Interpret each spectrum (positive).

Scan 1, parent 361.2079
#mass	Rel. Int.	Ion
60.0448	85	C2H6NO+
72.0810	11	C4H10N+
86.0966	33	C5H12N+
105.0659	100	C3H9N2O2+
146.1174	19	C7H16NO2+
164.0344	13	C8H6NO3+
181.0608	41	C8H9N2O3+
198.0864	10	C8H12N3O3+
199.0712	17	C8H11N2O4+
216.0977	75	C8H14N3O4+
What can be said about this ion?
Ion C15H29N4O6+, likely [M+H]+ of C15H28N4O6; structure open. (p = 0.99). Observed at 2.2 min.

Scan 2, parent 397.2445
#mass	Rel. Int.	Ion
70.0654	98	C4H8N+
86.0966	5	C5H12N+
98.0598	5	C5H8NO+
141.1021	100	C7H13N2O+
169.0971	61	C8H13N2O2+
213.1242	15	C10H17N2O3+
229.1546	43	C11H21N2O3+
269.7793	4
326.2075	25	C16H28N3O4+ loss of C3H5NO
397.2397	12	C19H33N4O5+ precursor
Best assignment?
Ion C19H33N4O5+, likely [M+H]+ of C19H32N4O5; structure open. Class: Polypeptides. (p = 0.97). Observed at 2.2 min.

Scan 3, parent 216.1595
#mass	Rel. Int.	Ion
60.0448	5
86.0601	45	C4H8NO+
87.0441	28	C4H7O2+
95.0855	7	C7H11+
98.0599	8	C5H8NO+
105.0657	3
130.1227	13
172.1330	5
198.1487	100	C11H20NO2+ loss of H2O
216.1596	30	C11H22NO3+ precursor
Which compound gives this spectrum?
Level 3: related to the [M+H]+ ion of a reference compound, CCCCCC(O)C=CCNCCCC(=O)O, with -C2H4 (-28.0313 Da). (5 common, 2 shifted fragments) That gives C11H21NO3 ([M+H]+). The scaffold is a hypothesis. Observed at 2.2 min.

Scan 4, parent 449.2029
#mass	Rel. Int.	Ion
55.0083	2
70.0654	71	C4H8N+
120.0808	22	C8H10N+
146.0599	6	C9H8NO+
191.1176	15	C11H15N2O+
203.1025	3
231.0975	100	C9H15N2O5+
240.8643	3
274.8168	3
352.9518	3
What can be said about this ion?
Ion C21H29N4O7+, likely [M+H]+ of C21H28N4O7; structure open. Class: Polypeptides. (p = 1.00). Observed at 2.2 min.
Candidates for C21H28N4O7 [M+H]+, with the chance of each: CC(N)C(=O)NC(Cc1ccccc1)C(=O)N1CCCC1C(=O)NC(CC(=O)O)C(=O)O (in silico) 0.12; CC(NC(=O)C(N)Cc1ccccc1)C(=O)N1CCCC1C(=O)NC(CC(=O)O)C(=O)O (in silico) 0.03; other 0.85

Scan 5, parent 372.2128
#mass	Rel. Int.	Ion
70.0654	78	C4H8N+
86.0965	16	C5H12N+
98.0602	3
144.0654	6	C6H10NO3+
162.0761	19	C6H12NO4+
183.1490	9	C10H19N2O+
211.1440	8	C11H19N2O2+
259.1288	100	C11H19N2O5+
308.1566	5
372.2130	15	C17H30N3O6+ precursor
Identity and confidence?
Ion C17H30N3O6+, likely [M+H]+ of C17H29N3O6; structure open. (p = 1.00). Observed at 2.3 min.

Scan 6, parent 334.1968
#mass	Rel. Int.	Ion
60.0448	13	C2H6NO+
70.0654	20	C4H8N+
86.0965	67	C5H12N+
98.0600	18	C5H8NO+
116.0705	56	C5H10NO2+
143.0814	37	C6H11N2O2+
146.1174	100	C7H16NO2+
161.0919	42	C6H13N2O3+
189.0868	37	C7H13N2O4+
316.1864	14	C14H26N3O5+ loss of H2O
What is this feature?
Ion C14H28N3O6+, likely [M+H]+ of C14H27N3O6; structure open. (p = 1.00). Observed at 2.3 min.

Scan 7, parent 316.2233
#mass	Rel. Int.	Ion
70.0655	4	C4H8N+
72.0810	29	C4H10N+
86.0965	100	C5H12N+
102.0914	8
104.0705	4
185.1647	47	C10H21N2O+
199.1801	12	C11H23N2O+
203.1399	6	C9H19N2O3+
213.1597	17
227.1755	5
Best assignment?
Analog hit: H-Leu-Ile-OH | CCC(C)C(NC(=O)C(N)CC(C)C)C(=O)O | [M+H]+ | delta +71.0371 | +C3H5NO. 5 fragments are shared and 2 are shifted. Ion C15H30N3O4+, neutral C15H29N3O4. The scaffold is a hypothesis. Observed at 2.3 min.

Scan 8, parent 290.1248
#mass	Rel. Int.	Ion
69.0338	2
86.0965	3
95.0489	6	C6H7O+
123.0440	38	C7H7O2+
127.0392	2
136.0617	100	C5H6N5+
141.0547	3
155.0698	8	C8H11O3+
172.1328	3
290.1253	36	C13H16N5O3+ precursor
Annotation?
Best ion formula, uncertain: C13H16N5O3+. (p = 0.59). Observed at 2.5 min.

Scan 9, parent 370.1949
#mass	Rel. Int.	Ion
70.0656	9	C4H8N+
107.8580	5
109.1010	7	C8H13+
134.1408	4
225.1201	6	C9H18N2NaO3+
229.1431	11	C12H21O4+
269.1473	21	C11H22N2NaO4+
326.1683	37	C13H25N3NaO5+ loss of C2H4O
370.1950	100	C15H29N3NaO6+ precursor
Annotation?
Ion C15H29N3NaO6+, likely [M+Na]+ of C15H29N3O6; structure open. (p = 0.96). Observed at 2.6 min.

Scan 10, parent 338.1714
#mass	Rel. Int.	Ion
70.0655	4	C4H8N+
74.0603	16	C3H8NO+
120.0808	92	C8H10N+
131.0815	24	C5H11N2O2+
159.0768	13	C6H11N2O3+
177.1022	11	C10H13N2O+
180.1018	100	C10H14NO2+
237.1232	20	C12H17N2O3+
242.0440	7
302.0657	6
Annotation?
Ion C16H24N3O5+, likely [M+H]+ of C16H23N3O5; structure open. (p = 0.97). Observed at 2.6 min.

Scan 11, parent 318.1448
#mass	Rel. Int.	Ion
55.0547	5	C4H7+
72.0810	100	C4H10N+
86.0964	4
146.0600	23	C9H8NO+
158.0601	31	C10H8NO+
174.0555	3
175.0866	24	C10H11N2O+
202.0493	10	C11H8NO3+
219.0764	21	C11H11N2O3+ loss of C5H9NO
274.1546	4
Best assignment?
Composition C16H20N3O4+; not identified further. (p = 1.00). Observed at 2.6 min.

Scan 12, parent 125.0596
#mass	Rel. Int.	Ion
55.0184	5
55.0547	5	C4H7+ loss of C3H2O2
67.0545	4	C5H7+ loss of C2H2O2
69.0702	14	C5H9+ loss of C2O2
79.0544	28	C6H7+ loss of CH2O2
81.0336	17	C5H5O+ loss of C2H4O
83.0492	100	C5H7O+ loss of C2H2O
97.0648	63	C6H9O+ loss of CO
107.0491	5	C7H7O+ loss of H2O
125.0596	27	C7H9O2+ precursor
Identity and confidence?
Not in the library, but it fragments like Benzyl alcohol (OCc1ccccc1) offset by +15.9949 = +O. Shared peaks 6, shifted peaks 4. That gives C7H8O2 ([M+H]+). Probably an extra oxygen (hydroxylated or oxidized form); the site is not known. Observed at 2.7 min.

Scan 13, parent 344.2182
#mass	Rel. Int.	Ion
70.0654	100	C4H8N+
86.0965	97	C5H12N+
146.1174	15	C7H16NO2+
156.1380	14	C9H18NO+
171.1128	35	C8H15N2O2+
199.1079	22	C9H15N2O3+
199.1804	42	C11H23N2O+
227.1757	15	C12H23N2O2+
243.1703	43	C12H23N2O3+
344.2191	21	C16H30N3O5+ precursor
What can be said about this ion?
Ion C16H30N3O5+, likely [M+H]+ of C16H29N3O5; structure open. (p = 0.98). Observed at 2.7 min.
Candidates for C16H29N3O5 [M+H]+, with the chance of each: CCC(C)C(NC(=O)C1CCCN1C(=O)C(N)C(C)O)C(=O)OC (in silico) 0.12; other 0.88

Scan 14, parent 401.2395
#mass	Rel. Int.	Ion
70.0654	100	C4H8N+
72.0810	4	C4H10N+
74.0603	3
86.0965	6	C5H12N+
113.0708	5	C5H9N2O+
131.0816	6	C5H11N2O2+
146.1175	8	C7H16NO2+
159.0766	3
183.1491	3
243.1702	97	C12H23N2O3+
What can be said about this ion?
Ion C18H33N4O6+, likely [M+H]+ of C18H32N4O6; structure open. Class: Polypeptides. (p = 0.99). Observed at 2.7 min.

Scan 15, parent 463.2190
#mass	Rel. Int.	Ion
70.0654	100	C4H8N+
72.0810	2
86.0966	4
120.0807	21	C8H10N+
148.0604	4
191.1177	10	C11H15N2O+
217.1185	5	C9H17N2O4+
245.1131	98	C10H17N2O5+
263.1374	5
440.7733	3
Which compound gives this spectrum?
Ion C22H31N4O7+, likely [M+H]+ of C22H30N4O7; structure open. Class: Polypeptides. (p = 0.99). Observed at 2.8 min.
Candidates for C22H30N4O7 [M+H]+, with the chance of each: CC(NC(=O)C(N)Cc1ccccc1)C(=O)N1CCCC1C(=O)NC(CCC(=O)O)C(=O)O (in silico) 0.11; CC(N)C(=O)NC(Cc1ccccc1)C(=O)N1CCCC1C(=O)NC(CCC(=O)O)C(=O)O (in silico) 0.07; other 0.82

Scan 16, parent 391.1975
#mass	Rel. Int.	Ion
70.0654	100	C4H8N+
120.0808	21	C8H10N+
180.1018	26	C10H14NO2+
184.1082	20	C8H14N3O2+
227.1179	10	C14H15N2O+
277.1545	40	C15H21N2O3+
315.1337	47	C17H19N2O4+ loss of C2H8N2O
357.1446	48
373.1870	11	C19H25N4O4+ loss of H2O
374.1701	10	C19H24N3O5+ loss of NH3
Identity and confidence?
Ion C19H27N4O5+, likely [M+H]+ of C19H26N4O5; structure open. (p = 1.00). Observed at 2.8 min.
Candidates for C19H26N4O5 [M+H]+, with the chance of each: COC(=O)C(Cc1ccccc1)NC(=O)C1CCCN1C(=O)C(N)CC(N)=O (in silico) 0.21; other 0.79

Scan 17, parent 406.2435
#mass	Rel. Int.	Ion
58.0656	6	C3H8N+
59.0734	2
60.0811	3
97.1011	2
125.0959	3
144.1018	11	C7H14NO2+
162.1123	5	C7H16NO3+
236.1491	100	C10H22NO5+
388.2327	36	C19H34NO7+ loss of H2O
406.2432	72	C19H36NO8+ precursor
Identity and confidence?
Ion C19H36NO8+, likely [M+H]+ of C19H35NO8; structure open. Class: Fatty Acyls. (p = 0.98). Observed at 2.9 min.

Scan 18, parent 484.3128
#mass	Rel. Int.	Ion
70.0654	57	C4H8N+
86.0964	12	C5H12N+
141.1021	6	C7H13N2O+
157.1337	11	C8H17N2O+
169.0971	6	C8H13N2O2+
183.1494	3
185.1283	20	C9H17N2O2+
229.1546	100	C11H21N2O3+
256.1651	3
300.1918	12	C14H26N3O4+
Which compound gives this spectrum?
Ion C23H42N5O6+, likely [M+H]+ of C23H41N5O6; structure open. Class: Polypeptides. (p = 0.96). Observed at 2.9 min.

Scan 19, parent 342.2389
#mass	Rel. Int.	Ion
70.0654	100	C4H8N+
72.0810	14	C4H10N+
86.0965	7	C5H12N+
146.1175	7	C7H16NO2+
169.1334	15	C9H17N2O+
183.1491	7	C10H19N2O+
197.1283	13	C10H17N2O2+
229.1546	24	C11H21N2O3+
243.1703	75	C12H23N2O3+ loss of C5H9NO
342.2386	13	C17H32N3O4+ precursor
Best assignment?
Ion C17H32N3O4+, likely [M+H]+ of C17H31N3O4; structure open. (p = 0.99). Observed at 3.0 min.

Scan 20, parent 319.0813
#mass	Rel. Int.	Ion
69.0338	13	C4H5O+
163.0388	6	C9H7O3+
191.0339	17	C10H7O4+
203.0332	6	C11H7O4+
209.0444	73	C10H9O5+
255.0651	5	C15H11O4+ loss of CH2O2 + H2O
273.0758	16	C15H13O5+ loss of CH2O2
283.0602	4	C16H11O5+ loss of 2 H2O
301.0705	74	C16H13O6+ loss of H2O
319.0810	100	C16H15O7+ precursor
What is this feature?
Composition C16H15O7+; not identified further. (p = 0.99). Observed at 3.1 min.

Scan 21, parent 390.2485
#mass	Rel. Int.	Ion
58.0656	8	C3H8N+
60.0812	3
67.0545	4	C5H7+
109.1011	10	C8H13+
144.1017	12	C7H14NO2+
162.1129	2
236.1491	72	C10H22NO5+
285.1707	2
372.2379	31	C19H34NO6+ loss of H2O
390.2490	100	C19H36NO7+ precursor
Which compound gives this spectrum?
Best ion formula, uncertain: C19H36NO7+. This ion alone may not settle the call. (p = 0.62). Observed at 3.1 min.

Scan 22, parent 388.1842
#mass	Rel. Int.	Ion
60.0446	1	C2H6NO+
63.8877	1
86.0965	5	C5H12N+
121.0380	1	C4H6N2NaO+
176.0905	1
271.2092	5
301.1521	11	C15H22N2NaO3+ loss of C3H5NO2
358.1732	17	C17H25N3NaO4+ loss of CH2O
388.1839	100	C18H27N3NaO5+ precursor
Best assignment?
Ion C18H27N3NaO5+, likely [M+Na]+ of C18H27N3O5; structure open. Class: Polypeptides. (p = 0.97). Observed at 3.1 min.

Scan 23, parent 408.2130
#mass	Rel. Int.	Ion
72.0810	52	C4H10N+
86.0964	17	C5H12N+
102.0551	15	C4H8NO2+
120.0806	100	C8H10N+
136.0757	18	C8H10NO+
180.1015	34	C10H14NO2+
201.1232	28	C9H17N2O3+
249.1230	29	C13H17N2O3+
249.1596	14	C14H21N2O2+
277.1179	16	C14H17N2O4+
Annotation?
Ion C20H30N3O6+, likely [M+H]+ of C20H29N3O6; structure open. Class: Polypeptides. (p = 0.99). Observed at 3.2 min.

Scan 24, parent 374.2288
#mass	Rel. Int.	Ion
86.0965	100	C5H12N+
88.0393	4
141.1022	5
146.1175	49	C7H16NO2+
156.1023	7
183.1132	10
200.1389	5
201.1234	62	C9H17N2O3+
229.1180	17
261.1449	7	C11H21N2O5+
What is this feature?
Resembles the [M+H]+ spectrum of H-Leu-Ile-OH (CCC(C)C(NC(=O)C(N)CC(C)C)C(=O)O, m/z 245.1860); the precursor differs by +C5H7NO3. 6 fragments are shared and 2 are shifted. Formula C17H31N3O6, [M+H]+. Treat the relationship as a lead only. Observed at 3.2 min.

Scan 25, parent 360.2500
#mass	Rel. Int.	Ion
74.0603	10	C3H8NO+
86.0965	48	C5H12N+
101.0709	14	C4H9N2O+
142.1225	7	C8H16NO+
143.1179	6	C7H15N2O+
146.1175	34	C7H16NO2+
187.1440	100	C9H19N2O2+
215.1390	25	C10H19N2O3+
284.2220	7	C16H30NO3+ loss of CH4N2O2
342.2652	6
Which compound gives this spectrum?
Ion C17H34N3O5+, likely [M+H]+ of C17H33N3O5; structure open. Class: Polypeptides. (p = 0.99). Observed at 3.3 min.

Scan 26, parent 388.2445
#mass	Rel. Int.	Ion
84.0443	8	C4H6NO+
86.0965	100	C5H12N+
102.0552	11	C4H8NO2+
146.1174	36	C7H16NO2+
182.1700	5
197.0818	4
197.1285	18	C10H17N2O2+
215.1393	39	C10H19N2O3+
243.1341	22	C11H19N2O4+
257.1498	11	C12H21N2O4+
What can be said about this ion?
Ion C18H34N3O6+, likely [M+H]+ of C18H33N3O6; structure open. Class: Polypeptides. (p = 0.99). Observed at 3.4 min.

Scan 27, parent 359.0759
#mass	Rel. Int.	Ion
191.0343	4	C10H7O4+
209.0444	12	C10H9O5+
253.0484	5
257.0450	4	C14H9O5+
269.0443	48	C15H9O5+ loss of C3H6O3
287.0550	35	C15H11O6+ loss of C3H4O2
299.0552	28	C16H11O6+ loss of C2H4O2
323.0551	66	C18H11O6+ loss of 2 H2O
341.0652	7	C18H13O7+ loss of H2O
359.0761	100	C18H15O8+ precursor
What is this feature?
Ion C18H15O8+, likely [M+H]+ of C18H14O8; structure open. (p = 0.85). Observed at 3.4 min.

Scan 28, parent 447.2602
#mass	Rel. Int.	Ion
70.0654	100	C4H8N+
86.0965	10	C5H12N+
120.0807	4
127.0865	20	C6H11N2O+
143.1179	2
155.0814	14	C7H11N2O2+
180.1017	18	C10H14NO2+
217.1329	3
277.1547	70	C15H21N2O3+
334.1758	10	C17H24N3O4+
Identity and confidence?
Ion C23H35N4O5+, likely [M+H]+ of C23H34N4O5; structure open. Class: Polypeptides. (p = 0.99). Observed at 3.5 min.

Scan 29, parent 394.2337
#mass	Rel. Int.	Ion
74.0603	13	C3H8NO+
86.0965	49	C5H12N+
120.0807	100	C8H10N+
146.1174	76	C7H16NO2+
176.1069	80	C11H14NO+
186.0915	11	C12H12NO+
197.1274	8	C10H17N2O2+
221.1284	77	C12H17N2O2+
247.1655	23	C11H23N2O4+
249.1233	29	C13H17N2O3+
What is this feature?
Ion C20H32N3O5+, likely [M+H]+ of C20H31N3O5; structure open. (p = 1.00). Observed at 3.6 min.
Candidates for C20H31N3O5 [M+H]+, with the chance of each: COC(=O)C(CC(C)C)NC(=O)C(NC(=O)C(N)Cc1ccccc1)C(C)O (in silico) 0.09; CCC(C)C(NC(=O)C(NC(=O)C(N)Cc1ccccc1)C(C)O)C(=O)OC (in silico) 0.05; other 0.86

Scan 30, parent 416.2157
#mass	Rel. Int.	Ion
70.0654	24	C4H8N+
71.0688	7
72.0810	4	C4H10N+
112.0868	5	C5H10N3+
168.0994	4	C7H15NNaO2+
236.1493	8	C10H22NO5+
325.1601	4
372.1900	15	C18H27N3NaO4+ loss of C2H4O
398.2057	5	C20H29N3NaO4+ loss of H2O
416.2154	100	C20H31N3NaO5+ precursor
Identity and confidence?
Ion C20H31N3NaO5+, likely [M+Na]+ of C20H31N3O5; structure open. Class: Polypeptides. This ion alone may not settle the call. (p = 0.93). Observed at 3.6 min.

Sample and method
Source given for the study: environmental samples
Acquired on: Q Exactive
Study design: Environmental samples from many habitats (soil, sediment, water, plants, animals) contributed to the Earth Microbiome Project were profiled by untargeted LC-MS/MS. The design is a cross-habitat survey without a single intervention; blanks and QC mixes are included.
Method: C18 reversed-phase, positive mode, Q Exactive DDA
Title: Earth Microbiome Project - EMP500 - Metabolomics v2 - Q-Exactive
